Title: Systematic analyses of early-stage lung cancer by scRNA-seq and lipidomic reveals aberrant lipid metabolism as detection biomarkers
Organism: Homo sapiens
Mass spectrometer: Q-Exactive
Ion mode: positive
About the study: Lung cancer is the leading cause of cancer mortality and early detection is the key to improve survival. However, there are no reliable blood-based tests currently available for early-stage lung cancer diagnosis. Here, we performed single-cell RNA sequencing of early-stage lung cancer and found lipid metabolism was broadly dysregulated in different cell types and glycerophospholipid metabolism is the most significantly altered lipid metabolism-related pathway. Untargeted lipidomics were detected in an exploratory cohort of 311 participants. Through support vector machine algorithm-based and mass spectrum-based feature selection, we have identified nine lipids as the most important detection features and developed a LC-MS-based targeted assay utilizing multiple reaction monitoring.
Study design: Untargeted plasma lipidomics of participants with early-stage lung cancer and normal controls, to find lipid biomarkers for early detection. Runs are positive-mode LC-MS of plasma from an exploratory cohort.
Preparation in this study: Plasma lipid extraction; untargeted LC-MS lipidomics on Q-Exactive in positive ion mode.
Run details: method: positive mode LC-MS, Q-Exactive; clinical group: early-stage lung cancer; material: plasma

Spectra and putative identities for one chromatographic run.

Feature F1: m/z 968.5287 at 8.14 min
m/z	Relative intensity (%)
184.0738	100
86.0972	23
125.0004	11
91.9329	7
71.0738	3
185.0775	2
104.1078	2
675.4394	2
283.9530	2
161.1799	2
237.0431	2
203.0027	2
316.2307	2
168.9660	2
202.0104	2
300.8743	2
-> Unassigned.

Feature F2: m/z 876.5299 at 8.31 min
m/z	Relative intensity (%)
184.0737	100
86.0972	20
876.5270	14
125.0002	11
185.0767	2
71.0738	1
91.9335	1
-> Unassigned.

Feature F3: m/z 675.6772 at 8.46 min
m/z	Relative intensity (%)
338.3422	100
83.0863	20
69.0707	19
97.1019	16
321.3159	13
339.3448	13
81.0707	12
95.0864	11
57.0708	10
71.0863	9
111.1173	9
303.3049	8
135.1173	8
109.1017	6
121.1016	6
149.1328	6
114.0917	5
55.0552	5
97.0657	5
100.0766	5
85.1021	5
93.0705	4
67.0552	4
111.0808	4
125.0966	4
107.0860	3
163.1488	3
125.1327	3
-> Composition C44H87N2O2+; not identified further. Class: Fatty Acyls. Estimated probability 0.99.
Fragment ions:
338.3422 = C22H44NO+
321.3159 = C22H41O+
303.3049 = C22H39+
149.1328 = C11H17+
135.1173 = C10H15+
121.1016 = C9H13+
114.0917 = C6H12NO+
111.1173 = C8H15+
109.1017 = C8H13+
100.0766 = C5H10NO+
97.1019 = C7H13+
97.0657 = C6H9O+
95.0864 = C7H11+
93.0705 = C7H9+
85.1021 = C6H13+
83.0863 = C6H11+
81.0707 = C6H9+
71.0863 = C5H11+
69.0707 = C5H9+
67.0552 = C5H7+
57.0708 = C4H9+
55.0552 = C4H7+

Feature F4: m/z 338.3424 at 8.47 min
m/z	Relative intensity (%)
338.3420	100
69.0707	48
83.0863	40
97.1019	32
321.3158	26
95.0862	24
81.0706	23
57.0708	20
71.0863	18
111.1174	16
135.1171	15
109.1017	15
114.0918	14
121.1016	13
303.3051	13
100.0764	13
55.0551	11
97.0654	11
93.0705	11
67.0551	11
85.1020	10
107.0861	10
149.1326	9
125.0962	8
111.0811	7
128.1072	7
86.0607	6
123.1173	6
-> Composition C22H44NO+; not identified further. Class: Fatty Acyls. May be an in-source fragment. Estimated probability 1.00.
Fragment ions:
338.3420 = precursor
321.3158 = C22H41O+
303.3051 = C22H39+
149.1326 = C11H17+
135.1171 = C10H15+
128.1072 = C7H14NO+
125.0962 = C8H13O+
123.1173 = C9H15+
121.1016 = C9H13+
114.0918 = C6H12NO+
111.1174 = C8H15+
111.0811 = C7H11O+
109.1017 = C8H13+
107.0861 = C8H11+
100.0764 = C5H10NO+
97.1019 = C7H13+
97.0654 = C6H9O+
95.0862 = C7H11+
93.0705 = C7H9+
86.0607 = C4H8NO+
85.1020 = C6H13+
83.0863 = C6H11+
81.0706 = C6H9+
71.0863 = C5H11+
69.0707 = C5H9+
67.0551 = C5H7+
57.0708 = C4H9+
55.0551 = C4H7+

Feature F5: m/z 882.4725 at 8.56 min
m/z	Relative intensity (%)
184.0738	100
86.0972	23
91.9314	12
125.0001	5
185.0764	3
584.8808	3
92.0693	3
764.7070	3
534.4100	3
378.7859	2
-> Unknown.

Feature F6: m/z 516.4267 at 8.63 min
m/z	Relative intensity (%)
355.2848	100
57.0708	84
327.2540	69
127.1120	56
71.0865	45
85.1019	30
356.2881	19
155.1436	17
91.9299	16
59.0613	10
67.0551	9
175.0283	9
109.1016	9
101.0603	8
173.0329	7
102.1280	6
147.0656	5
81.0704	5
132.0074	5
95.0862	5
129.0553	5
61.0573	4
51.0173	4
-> Composition C29H58NO6+; not identified further. Class: Glycerolipids. Estimated probability 1.00.
Fragment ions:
355.2848 = C21H39O4+
327.2540 = C19H35O4+
155.1436 = C10H19O+
147.0656 = C6H11O4+
129.0553 = C6H9O3+
127.1120 = C8H15O+
109.1016 = C8H13+
101.0603 = C5H9O2+
95.0862 = C7H11+
85.1019 = C6H13+
81.0704 = C6H9+
71.0865 = C5H11+
67.0551 = C5H7+
57.0708 = C4H9+

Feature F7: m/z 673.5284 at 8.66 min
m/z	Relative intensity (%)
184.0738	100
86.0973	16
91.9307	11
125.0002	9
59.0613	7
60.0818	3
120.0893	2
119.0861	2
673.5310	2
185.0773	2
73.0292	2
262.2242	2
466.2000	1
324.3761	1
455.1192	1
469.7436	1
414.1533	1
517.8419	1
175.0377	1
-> [M+H]+ of SM 32:2;O2, C37H73N2O6P (rule-based lipid annotation).
Fragment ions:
673.5310 = precursor
184.0738 = C5H15NO4P+
125.0002 = C2H6O4P+
86.0973 = C5H12N+
59.0613 = C2H7N2+

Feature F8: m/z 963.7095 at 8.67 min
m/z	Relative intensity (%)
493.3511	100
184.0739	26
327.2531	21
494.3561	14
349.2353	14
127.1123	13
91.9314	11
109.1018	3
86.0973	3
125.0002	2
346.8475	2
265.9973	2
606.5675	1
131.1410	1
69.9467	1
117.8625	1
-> Composition C54H100NaO12+; not identified further. Class: Glycerolipids. Estimated probability 0.99.
Fragment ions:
349.2353 = C19H34NaO4+
184.0739 = C9H12O4+•
127.1123 = C8H15O+

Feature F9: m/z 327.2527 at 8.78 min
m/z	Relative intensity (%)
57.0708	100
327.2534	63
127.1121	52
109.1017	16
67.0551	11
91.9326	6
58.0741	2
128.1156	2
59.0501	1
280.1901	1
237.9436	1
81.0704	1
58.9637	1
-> Composition C19H35O4+; not identified further. May be an in-source fragment. Estimated probability 0.99.
Fragment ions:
327.2534 = precursor
127.1121 = C8H15O+
109.1017 = C8H13+
67.0551 = C5H7+
57.0708 = C4H9+

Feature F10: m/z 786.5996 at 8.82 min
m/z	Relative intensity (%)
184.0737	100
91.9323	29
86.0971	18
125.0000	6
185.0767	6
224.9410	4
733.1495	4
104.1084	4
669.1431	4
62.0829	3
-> PC 36:2, C44H84NO8P, [M+H]+; phosphatidylcholine by its class-specific fragments.
Fragment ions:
184.0737 = C5H15NO4P+
125.0000 = C2H6O4P+
86.0971 = C5H12N+

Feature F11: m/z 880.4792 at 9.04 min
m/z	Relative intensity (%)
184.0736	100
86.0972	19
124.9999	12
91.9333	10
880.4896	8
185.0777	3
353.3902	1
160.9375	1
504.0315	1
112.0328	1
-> No confident match or formula.

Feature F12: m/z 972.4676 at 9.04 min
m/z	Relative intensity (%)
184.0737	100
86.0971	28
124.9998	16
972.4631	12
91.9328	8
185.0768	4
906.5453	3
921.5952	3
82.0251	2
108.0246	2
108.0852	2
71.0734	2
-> Unknown.

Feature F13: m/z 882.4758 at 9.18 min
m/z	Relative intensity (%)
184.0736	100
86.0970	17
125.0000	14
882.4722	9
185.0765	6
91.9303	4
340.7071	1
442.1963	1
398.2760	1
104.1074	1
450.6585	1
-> Unknown.

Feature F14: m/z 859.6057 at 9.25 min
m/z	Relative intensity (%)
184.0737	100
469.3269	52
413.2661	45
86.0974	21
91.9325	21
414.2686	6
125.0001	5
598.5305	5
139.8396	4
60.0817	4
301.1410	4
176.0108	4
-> No confident match or formula.

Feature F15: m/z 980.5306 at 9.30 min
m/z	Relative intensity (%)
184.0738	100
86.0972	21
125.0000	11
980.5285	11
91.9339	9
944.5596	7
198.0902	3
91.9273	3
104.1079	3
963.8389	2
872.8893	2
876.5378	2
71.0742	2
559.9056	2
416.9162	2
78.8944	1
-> Not annotated.

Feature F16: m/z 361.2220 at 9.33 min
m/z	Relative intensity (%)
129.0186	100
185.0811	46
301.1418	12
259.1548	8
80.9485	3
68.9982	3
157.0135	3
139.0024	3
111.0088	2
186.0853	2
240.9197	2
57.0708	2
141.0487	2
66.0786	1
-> Putatively Tributyl citrate (C18H32O7, [M+H]+): C(C)CCOC(=O)CC(O)(CC(=O)OCCCC)C(=O)OCCCC. (Carboxylic acids and derivatives).
Fragment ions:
185.0811 = C9H13O4+
157.0135 = C6H5O5+
129.0186 = C5H5O4+
111.0088 = C5H3O3+
68.9982 = C3HO2+
57.0708 = C4H9+

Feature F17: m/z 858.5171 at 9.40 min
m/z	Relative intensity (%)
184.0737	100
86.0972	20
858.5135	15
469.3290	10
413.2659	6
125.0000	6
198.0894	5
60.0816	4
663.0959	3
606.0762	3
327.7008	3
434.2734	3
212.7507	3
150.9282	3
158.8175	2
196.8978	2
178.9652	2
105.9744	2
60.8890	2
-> No annotation.

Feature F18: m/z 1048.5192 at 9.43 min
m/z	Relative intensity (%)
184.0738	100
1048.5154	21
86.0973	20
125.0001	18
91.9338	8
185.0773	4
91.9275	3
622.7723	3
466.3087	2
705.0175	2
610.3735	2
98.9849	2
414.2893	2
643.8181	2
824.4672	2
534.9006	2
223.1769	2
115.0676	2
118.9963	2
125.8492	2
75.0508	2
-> No confident match or formula.

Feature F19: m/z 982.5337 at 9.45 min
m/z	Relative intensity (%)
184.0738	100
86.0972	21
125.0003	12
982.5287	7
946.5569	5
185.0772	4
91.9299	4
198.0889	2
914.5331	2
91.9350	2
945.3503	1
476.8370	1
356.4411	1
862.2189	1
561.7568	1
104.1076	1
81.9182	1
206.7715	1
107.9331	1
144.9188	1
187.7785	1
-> Unassigned.

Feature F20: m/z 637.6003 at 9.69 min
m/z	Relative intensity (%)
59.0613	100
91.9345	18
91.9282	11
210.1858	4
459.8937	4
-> Unknown.

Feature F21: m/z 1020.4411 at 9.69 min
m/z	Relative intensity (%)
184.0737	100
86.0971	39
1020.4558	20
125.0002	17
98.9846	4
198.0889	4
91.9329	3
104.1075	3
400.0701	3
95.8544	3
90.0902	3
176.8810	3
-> No confident match or formula.

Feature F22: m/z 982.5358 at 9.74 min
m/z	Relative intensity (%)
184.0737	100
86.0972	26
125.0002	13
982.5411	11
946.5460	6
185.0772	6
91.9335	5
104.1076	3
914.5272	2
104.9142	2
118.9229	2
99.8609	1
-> No confident match or formula.
